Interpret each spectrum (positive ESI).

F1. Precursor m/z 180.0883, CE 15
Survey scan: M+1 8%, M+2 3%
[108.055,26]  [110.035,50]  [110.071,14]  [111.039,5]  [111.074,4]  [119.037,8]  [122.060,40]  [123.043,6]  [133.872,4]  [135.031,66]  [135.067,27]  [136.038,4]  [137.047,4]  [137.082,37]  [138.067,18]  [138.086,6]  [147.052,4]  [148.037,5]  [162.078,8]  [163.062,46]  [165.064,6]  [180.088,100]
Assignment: Composition C7H10N5O+; not identified further. Estimated probability 1.00. tR 110 s.
Peaks: 180.088 C7H10N5O+ precursor; 163.062 C7H7N4O+; 162.078 C7H8N5+; 138.067 C6H8N3O+; 137.082 C6H9N4+; 137.047 C5H5N4O+; 135.067 C6H7N4+; 135.031 C5H3N4O+; 110.071 C5H8N3+; 110.035 C4H4N3O+; 108.055 C5H6N3+

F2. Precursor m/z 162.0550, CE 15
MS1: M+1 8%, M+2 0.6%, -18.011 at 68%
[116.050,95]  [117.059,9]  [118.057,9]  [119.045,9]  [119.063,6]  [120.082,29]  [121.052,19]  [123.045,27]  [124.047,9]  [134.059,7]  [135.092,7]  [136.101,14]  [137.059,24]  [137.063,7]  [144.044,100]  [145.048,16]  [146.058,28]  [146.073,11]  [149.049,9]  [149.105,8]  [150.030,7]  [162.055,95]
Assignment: Composition C9H8NO2+; not identified further. May be an in-source fragment. Estimated probability 0.99. tR 125 s.
Peaks: 162.055 C9H8NO2+ precursor; 144.044 C9H6NO+; 134.059 C8H8NO+; 123.045 C7H7O2+; 116.050 C8H6N+

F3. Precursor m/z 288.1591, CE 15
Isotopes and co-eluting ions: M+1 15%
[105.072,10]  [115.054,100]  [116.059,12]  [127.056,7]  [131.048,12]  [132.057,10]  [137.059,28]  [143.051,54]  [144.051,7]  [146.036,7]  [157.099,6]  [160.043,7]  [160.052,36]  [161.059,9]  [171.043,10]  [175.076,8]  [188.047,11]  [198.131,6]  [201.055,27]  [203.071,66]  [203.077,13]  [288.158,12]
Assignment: Composition C17H22NO3+; not identified further. Estimated probability 1.00. tR 382 s.
Peaks: 288.158 C17H22NO3+ precursor; 203.071 C12H11O3+; 201.055 C12H9O3+; 175.076 C11H11O2+; 171.043 C11H7O2+; 161.059 C10H9O2+; 137.059 C8H9O2+; 131.048 C9H7O+; 115.054 C9H7+

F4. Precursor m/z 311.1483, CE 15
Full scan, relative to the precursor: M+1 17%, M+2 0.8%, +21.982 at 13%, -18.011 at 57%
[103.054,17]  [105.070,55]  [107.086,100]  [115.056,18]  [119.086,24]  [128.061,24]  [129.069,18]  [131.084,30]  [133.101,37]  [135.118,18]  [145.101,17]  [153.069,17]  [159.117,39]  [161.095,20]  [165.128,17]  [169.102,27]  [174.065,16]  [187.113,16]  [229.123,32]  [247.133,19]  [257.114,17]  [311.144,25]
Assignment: Best ion formula, uncertain: C16H23O6+. Estimated probability 0.82. tR 280 s.
Peaks: 247.133 C15H19O3+; 229.123 C15H17O2+; 187.113 C13H15O+; 169.102 C13H13+; 165.128 C11H17O+; 161.095 C11H13O+; 159.117 C12H15+; 153.069 C12H9+; 145.101 C11H13+; 135.118 C10H15+; 133.101 C10H13+; 131.084 C10H11+; 129.069 C10H9+; 119.086 C9H11+; 107.086 C8H11+; 105.070 C8H9+; 103.054 C8H7+

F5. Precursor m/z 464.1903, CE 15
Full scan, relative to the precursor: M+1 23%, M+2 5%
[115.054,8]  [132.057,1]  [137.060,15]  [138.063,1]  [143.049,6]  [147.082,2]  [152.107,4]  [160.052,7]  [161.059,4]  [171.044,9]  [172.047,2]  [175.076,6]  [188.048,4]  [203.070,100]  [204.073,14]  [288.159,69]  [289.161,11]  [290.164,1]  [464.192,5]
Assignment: Likely formula C23H29NO9 ([M+H]+, ion C23H30NO9+). Likely class: Organooxygen compounds. Estimated probability 0.96. tR 352 s.
Peaks: 464.192 C23H30NO9+ precursor; 288.159 C17H22NO3+; 203.070 C12H11O3+; 175.076 C11H11O2+; 171.044 C11H7O2+; 152.107 C9H14NO+; 143.049 C10H7O+; 137.060 C8H9O2+; 115.054 C9H7+
Possible structures for C23H29NO9 [M+H]+ (probability): COc1cc(C=CC=CC(=O)N2CCCCC2)ccc1OC1OC(C(=O)O)C(O)C(O)C1O (in silico): 21%; COc1ccc(C=CC=CC(=O)N2CCCCC2)cc1OC1OC(C(=O)O)C(O)C(O)C1O (in silico): 3%; not listed: 76%

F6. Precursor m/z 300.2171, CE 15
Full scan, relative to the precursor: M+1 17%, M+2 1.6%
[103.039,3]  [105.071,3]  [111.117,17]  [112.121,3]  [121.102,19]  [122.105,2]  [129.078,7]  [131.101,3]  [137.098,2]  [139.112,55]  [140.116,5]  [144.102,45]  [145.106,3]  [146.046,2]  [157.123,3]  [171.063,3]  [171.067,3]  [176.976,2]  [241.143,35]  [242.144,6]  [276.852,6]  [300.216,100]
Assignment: Composition C16H30NO4+; not identified further. Estimated probability 1.00. tR 373 s.
Peaks: 300.216 C16H30NO4+ precursor; 241.143 C13H21O4+; 171.067 C8H11O4+; 157.123 C9H17O2+; 144.102 C7H14NO2+; 139.112 C9H15O+; 121.102 C9H13+; 111.117 C8H15+; 105.071 C8H9+; 103.039 C4H7O3+

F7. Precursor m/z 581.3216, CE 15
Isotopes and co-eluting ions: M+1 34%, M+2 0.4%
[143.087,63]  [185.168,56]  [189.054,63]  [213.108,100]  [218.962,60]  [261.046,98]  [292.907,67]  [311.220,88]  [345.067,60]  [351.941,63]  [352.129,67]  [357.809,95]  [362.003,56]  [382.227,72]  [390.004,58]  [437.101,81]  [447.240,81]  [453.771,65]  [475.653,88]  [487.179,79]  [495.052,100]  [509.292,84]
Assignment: Not annotated. tR 234 s.

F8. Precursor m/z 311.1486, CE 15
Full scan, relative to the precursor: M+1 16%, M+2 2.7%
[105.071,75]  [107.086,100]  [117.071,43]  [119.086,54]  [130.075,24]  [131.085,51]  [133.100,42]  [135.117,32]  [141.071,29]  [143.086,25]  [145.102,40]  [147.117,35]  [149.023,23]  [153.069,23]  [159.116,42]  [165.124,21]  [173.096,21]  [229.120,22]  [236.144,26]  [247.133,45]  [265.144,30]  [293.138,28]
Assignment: Likely formula C16H22O6 ([M+H]+, ion C16H23O6+). Estimated probability 0.86. tR 264 s.
Peaks: 293.138 C16H21O5+; 265.144 C15H21O4+; 247.133 C15H19O3+; 173.096 C12H13O+; 159.116 C12H15+; 153.069 C12H9+; 149.023 C8H5O3+; 147.117 C11H15+; 145.102 C11H13+; 143.086 C11H11+; 141.071 C11H9+; 135.117 C10H15+; 133.100 C10H13+; 131.085 C10H11+; 119.086 C9H11+; 117.071 C9H9+; 107.086 C8H11+; 105.071 C8H9+

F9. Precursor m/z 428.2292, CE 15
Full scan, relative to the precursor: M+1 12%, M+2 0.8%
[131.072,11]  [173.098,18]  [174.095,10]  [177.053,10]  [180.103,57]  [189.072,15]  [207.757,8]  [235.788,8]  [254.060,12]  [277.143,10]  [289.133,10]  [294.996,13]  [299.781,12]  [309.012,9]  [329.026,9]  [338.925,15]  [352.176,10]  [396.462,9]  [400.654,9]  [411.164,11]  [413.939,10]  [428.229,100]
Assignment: No annotation. tR 300 s.

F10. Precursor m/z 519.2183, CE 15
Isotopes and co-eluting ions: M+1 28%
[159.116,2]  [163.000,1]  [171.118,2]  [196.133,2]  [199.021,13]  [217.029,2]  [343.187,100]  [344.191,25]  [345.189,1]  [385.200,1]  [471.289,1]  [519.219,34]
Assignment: Likely formula C25H36O10 ([M+Na]+, ion C25H36NaO10+). Estimated probability 0.93. tR 354 s.
Peaks: 519.219 C25H36NaO10+ precursor; 343.187 C19H28NaO4+; 199.021 C6H8NaO6+

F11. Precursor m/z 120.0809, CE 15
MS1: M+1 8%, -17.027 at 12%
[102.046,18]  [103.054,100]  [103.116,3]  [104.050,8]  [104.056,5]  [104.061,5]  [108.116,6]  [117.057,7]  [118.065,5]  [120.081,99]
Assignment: Composition C8H10N+; not identified further. Estimated probability 1.00. tR 107 s.
Peaks: 120.081 C8H10N+ precursor; 104.050 C7H6N+; 103.054 C8H7+

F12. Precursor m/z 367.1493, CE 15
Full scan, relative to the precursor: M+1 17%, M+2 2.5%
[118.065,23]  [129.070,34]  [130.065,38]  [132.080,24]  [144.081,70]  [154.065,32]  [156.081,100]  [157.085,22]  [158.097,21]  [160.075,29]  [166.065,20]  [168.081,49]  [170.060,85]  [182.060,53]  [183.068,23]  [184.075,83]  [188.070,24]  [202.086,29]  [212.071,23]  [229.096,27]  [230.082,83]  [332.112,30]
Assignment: Level 3: C17H22N2O7 | [M+H]+ | 1-beta-D-Glucopyranosyl-L-tryptophan or isomer | C(=O)(O)C(N)Cc1cn(C2OC(CO)C(O)C(O)C2O)c2ccccc12. tR 107 s.
Peaks: 332.112 C17H18NO6+; 230.082 C13H12NO3+; 229.096 C13H13N2O2+; 202.086 C12H12NO2+; 188.070 C11H10NO2+; 184.075 C12H10NO+; 182.060 C12H8NO+; 170.060 C11H8NO+; 168.081 C12H10N+; 166.065 C12H8N+; 160.075 C10H10NO+; 158.097 C11H12N+; 156.081 C11H10N+; 144.081 C10H10N+; 132.080 C9H10N+; 130.065 C9H8N+; 129.070 C10H9+; 118.065 C8H8N+

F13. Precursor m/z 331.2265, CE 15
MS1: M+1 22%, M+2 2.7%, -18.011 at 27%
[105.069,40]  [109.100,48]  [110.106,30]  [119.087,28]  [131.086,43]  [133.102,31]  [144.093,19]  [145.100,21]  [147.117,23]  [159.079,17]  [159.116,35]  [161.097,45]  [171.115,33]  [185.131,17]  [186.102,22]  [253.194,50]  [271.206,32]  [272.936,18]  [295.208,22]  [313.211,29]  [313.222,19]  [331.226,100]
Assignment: Composition C21H31O3+; not identified further. Estimated probability 1.00. tR 348 s.
Peaks: 331.226 C21H31O3+ precursor; 295.208 C21H27O+; 271.206 C19H27O+; 253.194 C19H25+; 161.097 C11H13O+; 159.116 C12H15+; 159.079 C11H11O+; 147.117 C11H15+; 145.100 C11H13+; 133.102 C10H13+; 131.086 C10H11+; 109.100 C8H13+
Possible structures for C21H30O3 [M+H]+ (probability): Dehydroepiandrosterone acetate, CC(=O)OC1CCC2(C)C(=CCC3C4CCC(=O)C4(C)CCC32)C1: 16%; COC(=O)C1(C)CCCC2(C)C3CC4C(=O)CC3(C=C4C)CCC12: 6%; CC(=O)C1(O)CCC2C3=CCC4CC(=O)CCC4(C)C3CCC21C: 5%; not listed: 73%

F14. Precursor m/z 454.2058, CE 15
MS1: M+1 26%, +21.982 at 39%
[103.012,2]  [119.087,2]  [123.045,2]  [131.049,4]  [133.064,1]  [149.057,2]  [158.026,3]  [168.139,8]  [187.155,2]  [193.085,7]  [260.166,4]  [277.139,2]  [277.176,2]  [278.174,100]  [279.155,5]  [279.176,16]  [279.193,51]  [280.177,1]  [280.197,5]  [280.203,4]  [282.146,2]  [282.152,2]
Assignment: Likely formula C22H31NO9 ([M+H]+, ion C22H32NO9+). Likely class: Organooxygen compounds. Estimated probability 0.93. tR 362 s.
Peaks: 279.193 C17H27O3+; 278.174 C16H24NO3+; 260.166 C16H22NO2+; 193.085 C11H13O3+; 168.139 C10H18NO+; 131.049 C9H7O+
Possible structures for C22H31NO9 [M+H]+ (probability): O=C(O)C1OC(Oc2cc(CCCCC(=O)N3CCCCC3)ccc2O)C(O)C(O)C1O (in silico): 10%; O=C(O)C1OC(Oc2ccc(CCCCC(=O)N3CCCCC3)cc2O)C(O)C(O)C1O (in silico): 7%; not listed: 83%

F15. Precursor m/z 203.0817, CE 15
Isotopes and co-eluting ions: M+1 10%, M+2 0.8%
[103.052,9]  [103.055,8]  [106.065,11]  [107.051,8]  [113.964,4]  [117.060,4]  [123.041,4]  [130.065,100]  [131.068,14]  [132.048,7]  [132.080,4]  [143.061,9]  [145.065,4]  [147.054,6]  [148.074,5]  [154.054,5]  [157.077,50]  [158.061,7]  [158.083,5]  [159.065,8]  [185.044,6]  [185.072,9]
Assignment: Likely formula C11H10N2O2 ([M+H]+, ion C11H11N2O2+). Estimated probability 0.83. tR 96 s.
Peaks: 185.072 C11H9N2O+; 158.061 C10H8NO+; 157.077 C10H9N2+; 147.054 C8H7N2O+; 145.065 C10H9O+; 143.061 C9H7N2+; 130.065 C9H8N+; 106.065 C7H8N+; 103.055 C8H7+; 103.052 C3H7N2O2+
Possible structures for C11H10N2O2 [M+H]+ (probability): Vasicinone, O=c1c2ccccc2nc2n1CCC2O: 7%; Imino-tryptophan, N=C(Cc1c[nH]c2ccccc12)C(=O)O: 6%; not listed: 87%

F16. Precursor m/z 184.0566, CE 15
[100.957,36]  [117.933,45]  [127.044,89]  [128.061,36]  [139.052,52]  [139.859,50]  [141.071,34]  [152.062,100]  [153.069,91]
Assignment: No annotation. tR 279 s.

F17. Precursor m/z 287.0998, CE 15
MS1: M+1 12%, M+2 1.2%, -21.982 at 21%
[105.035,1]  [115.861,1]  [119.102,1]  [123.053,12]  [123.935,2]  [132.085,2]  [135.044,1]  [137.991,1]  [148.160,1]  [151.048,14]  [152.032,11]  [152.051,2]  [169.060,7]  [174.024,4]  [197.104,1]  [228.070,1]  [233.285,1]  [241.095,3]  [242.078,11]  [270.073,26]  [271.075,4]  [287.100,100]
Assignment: Best structure, with high confidence: Phenylacetylglutamine, NC(=O)CCC(NC(=O)Cc1ccccc1)C(=O)O (C13H16N2O4, [M+Na]+). Estimated probability 0.90. tR 139 s.
Peaks: 287.100 C13H16N2NaO4+ precursor; 270.073 C13H13NNaO4+; 242.078 C12H13NNaO3+; 241.095 C12H14N2NaO2+; 197.104 C11H14N2Na+; 152.032 C5H7NNaO3+; 151.048 C5H8N2NaO2+; 135.044 C8H7O2+; 123.053 C4H8N2NaO+
Possible structures for C13H16N2O4 [M+Na]+ (probability): Phenylacetylglutamine, NC(=O)CCC(NC(=O)Cc1ccccc1)C(=O)O: 90%; not listed: 10%

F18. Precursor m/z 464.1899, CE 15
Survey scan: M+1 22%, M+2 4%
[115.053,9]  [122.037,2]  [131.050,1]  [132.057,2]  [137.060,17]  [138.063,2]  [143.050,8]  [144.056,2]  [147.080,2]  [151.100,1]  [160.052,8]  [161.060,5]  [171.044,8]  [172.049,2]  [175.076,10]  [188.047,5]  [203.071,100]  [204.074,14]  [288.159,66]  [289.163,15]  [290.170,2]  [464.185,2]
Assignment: Likely formula C23H29NO9 ([M+H]+, ion C23H30NO9+). Estimated probability 0.95. tR 370 s.
Peaks: 288.159 C17H22NO3+; 203.071 C12H11O3+; 175.076 C11H11O2+; 171.044 C11H7O2+; 161.060 C10H9O2+; 143.050 C10H7O+; 137.060 C8H9O2+; 115.053 C9H7+
Possible structures for C23H29NO9 [M+H]+ (probability): COc1cc(C=CC=CC(=O)N2CCCCC2)ccc1OC1OC(C(=O)O)C(O)C(O)C1O (in silico): 21%; COc1ccc(C=CC=CC(=O)N2CCCCC2)cc1OC1OC(C(=O)O)C(O)C(O)C1O (in silico): 3%; not listed: 76%

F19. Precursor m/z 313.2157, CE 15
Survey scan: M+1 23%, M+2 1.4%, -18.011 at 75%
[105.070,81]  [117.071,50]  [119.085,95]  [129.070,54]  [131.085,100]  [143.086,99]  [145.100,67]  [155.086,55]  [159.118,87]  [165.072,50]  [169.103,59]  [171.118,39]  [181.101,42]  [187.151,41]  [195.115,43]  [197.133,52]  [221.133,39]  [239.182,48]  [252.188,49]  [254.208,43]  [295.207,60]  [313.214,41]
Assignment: Composition C21H29O2+; not identified further. Estimated probability 1.00. tR 356 s.
Peaks: 313.214 C21H29O2+ precursor; 295.207 C21H27O+; 239.182 C18H23+; 197.133 C15H17+; 181.101 C14H13+; 171.118 C13H15+; 159.118 C12H15+; 155.086 C12H11+; 145.100 C11H13+; 143.086 C11H11+; 131.085 C10H11+; 129.070 C10H9+; 119.085 C9H11+; 117.071 C9H9+; 105.070 C8H9+

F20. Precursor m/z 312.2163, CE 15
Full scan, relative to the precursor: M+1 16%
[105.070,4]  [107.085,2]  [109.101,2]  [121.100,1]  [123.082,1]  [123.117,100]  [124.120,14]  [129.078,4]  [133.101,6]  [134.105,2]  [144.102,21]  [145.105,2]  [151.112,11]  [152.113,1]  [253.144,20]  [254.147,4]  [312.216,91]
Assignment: Composition C17H30NO4+; not identified further. Estimated probability 0.93. tR 364 s.
Peaks: 312.216 C17H30NO4+ precursor; 253.144 C14H21O4+; 151.112 C10H15O+; 144.102 C7H14NO2+; 133.101 C10H13+; 123.117 C9H15+; 105.070 C8H9+
Possible structures for C17H29NO4 [M+H]+ (probability): CC(C)=CCCC(C)=CC(=O)OC(CC(=O)[O-])C[N+](C)(C)C: 23%; not listed: 77%

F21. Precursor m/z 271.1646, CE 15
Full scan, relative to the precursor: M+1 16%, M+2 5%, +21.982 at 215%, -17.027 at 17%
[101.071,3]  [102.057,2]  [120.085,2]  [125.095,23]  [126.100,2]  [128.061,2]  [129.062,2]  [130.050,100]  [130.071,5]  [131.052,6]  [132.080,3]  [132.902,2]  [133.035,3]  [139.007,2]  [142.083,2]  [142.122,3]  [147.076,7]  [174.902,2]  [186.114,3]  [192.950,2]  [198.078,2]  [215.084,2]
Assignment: Likely formula C13H22N2O4 ([M+H]+, ion C13H23N2O4+). Estimated probability 0.91. tR 253 s.
Peaks: 147.076 C5H11N2O3+; 130.050 C5H8NO3+; 125.095 C8H13O+

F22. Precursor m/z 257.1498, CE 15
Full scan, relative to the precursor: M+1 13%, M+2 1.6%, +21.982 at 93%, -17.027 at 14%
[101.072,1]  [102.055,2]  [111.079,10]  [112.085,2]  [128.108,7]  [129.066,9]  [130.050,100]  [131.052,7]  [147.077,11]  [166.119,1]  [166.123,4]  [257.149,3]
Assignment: Likely formula C12H20N2O4 ([M+H]+, ion C12H21N2O4+). Likely class: Carboxylic acids and derivatives. Estimated probability 0.94. tR 176 s.
Peaks: 257.149 C12H21N2O4+ precursor; 147.077 C5H11N2O3+; 130.050 C5H8NO3+; 129.066 C5H9N2O2+; 128.108 C7H14NO+; 111.079 C7H11O+
Possible structures for C12H20N2O4 [M+H]+ (probability): C=CCCCCC(=O)NC(CCC(N)=O)C(=O)O (in silico): 8%; N(2)-[(2E)-3-methylhex-2-enoyl]-glutamine, CCCC(C)=CC(=O)NC(CCC(N)=O)C(=O)O: 3%; not listed: 89%

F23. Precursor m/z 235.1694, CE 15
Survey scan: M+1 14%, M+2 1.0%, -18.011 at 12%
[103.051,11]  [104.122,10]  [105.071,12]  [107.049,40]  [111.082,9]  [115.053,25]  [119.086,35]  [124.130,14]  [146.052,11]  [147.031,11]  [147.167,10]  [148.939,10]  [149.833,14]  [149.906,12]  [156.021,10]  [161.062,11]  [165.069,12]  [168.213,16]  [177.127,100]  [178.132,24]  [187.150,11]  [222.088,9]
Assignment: Composition C15H23O2+; not identified further. Estimated probability 0.96. tR 164 s.
Peaks: 187.150 C14H19+; 177.127 C12H17O+; 119.086 C9H11+; 107.049 C7H7O+; 105.071 C8H9+
Possible structures for C15H22O2 [M+H]+ (probability): Curcumenone, CC(=O)CCC1C2CC(=C(C)C)C(=O)CC12C: 14%; axinysone B, CC1CCC(O)C2=CC(=O)C3C(C3(C)C)C21C: 5%; not listed: 81%

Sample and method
Mass spectrometer: Waters SYNAPT G2-S
